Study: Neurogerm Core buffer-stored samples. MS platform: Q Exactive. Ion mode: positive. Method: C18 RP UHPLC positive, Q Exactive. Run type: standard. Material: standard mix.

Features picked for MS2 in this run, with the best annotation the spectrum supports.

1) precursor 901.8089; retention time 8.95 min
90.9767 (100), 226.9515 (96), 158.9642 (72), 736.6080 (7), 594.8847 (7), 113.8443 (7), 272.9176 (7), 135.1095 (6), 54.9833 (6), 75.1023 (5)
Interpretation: No confident match or formula.

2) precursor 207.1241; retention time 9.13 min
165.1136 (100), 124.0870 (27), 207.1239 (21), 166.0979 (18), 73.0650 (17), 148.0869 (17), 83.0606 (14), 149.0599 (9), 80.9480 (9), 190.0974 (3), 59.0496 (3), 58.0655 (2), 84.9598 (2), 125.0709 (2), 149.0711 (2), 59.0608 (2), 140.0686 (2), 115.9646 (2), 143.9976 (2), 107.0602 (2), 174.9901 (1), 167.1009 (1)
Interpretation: Composition C10H15N4O+; not identified further. (p = 0.99).
Annotated peaks: 73.0650: C4H9O+ | 83.0606: C4H7N2+ | 124.0870: C6H10N3+ (loss of C4H5NO) | 148.0869: C8H10N3+ (loss of C2H5NO) | 165.1136: C8H13N4+ (loss of C2H2O) | 166.0979: C8H12N3O+ (loss of C2H3N) | 207.1239: C10H15N4O+ (precursor)

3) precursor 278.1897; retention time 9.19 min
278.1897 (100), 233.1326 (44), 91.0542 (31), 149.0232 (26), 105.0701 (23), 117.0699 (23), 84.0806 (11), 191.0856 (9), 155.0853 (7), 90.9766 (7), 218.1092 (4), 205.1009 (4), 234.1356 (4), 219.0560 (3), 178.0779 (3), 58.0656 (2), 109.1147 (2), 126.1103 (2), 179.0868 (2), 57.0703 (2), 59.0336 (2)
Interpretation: Composition C20H24N+; not identified further. Likely class: Dibenzocycloheptenes. (p = 1.00).
Annotated peaks: 57.0703: C4H9+ | 58.0656: C3H8N+ | 84.0806: C5H10N+ | 91.0542: C7H7+ | 105.0701: C8H9+ | 117.0699: C9H9+ | 155.0853: C12H11+ | 179.0868: C14H11+ (loss of C6H13N) | 191.0856: C15H11+ (loss of C5H13N) | 205.1009: C16H13+ (loss of C4H11N) | 233.1326: C18H17+ (loss of C2H7N) | 278.1897: C20H24N+ (precursor)

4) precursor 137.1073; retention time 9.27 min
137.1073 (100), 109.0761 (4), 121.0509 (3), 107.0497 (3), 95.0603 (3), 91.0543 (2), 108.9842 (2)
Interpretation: Likely formula C8H12N2 ([M+H]+, ion C8H13N2+). (p = 0.94).
Candidates for C8H12N2 [M+H]+, with the chance of each: 2-Methyl-3-propylpyrazine, CCCc1nccnc1C (0.14) | 2-cyclobutyl-1-methylimidazole, Cn1ccnc1C1CCC1 (0.08) | 2,3,5,6,7,8-hexahydrophthalazine, C1=C2CCCCC2=CNN1 (0.07) | 2-Methyl-5-propylpyrazine, CCCc1cnc(C)cn1 (0.05) | other (0.66)
Annotated peaks: 91.0543: C7H7+ (loss of CH6N2) | 95.0603: C5H7N2+ (loss of C3H6) | 109.0761: C6H9N2+ (loss of C2H4) | 137.1073: C8H13N2+ (precursor)
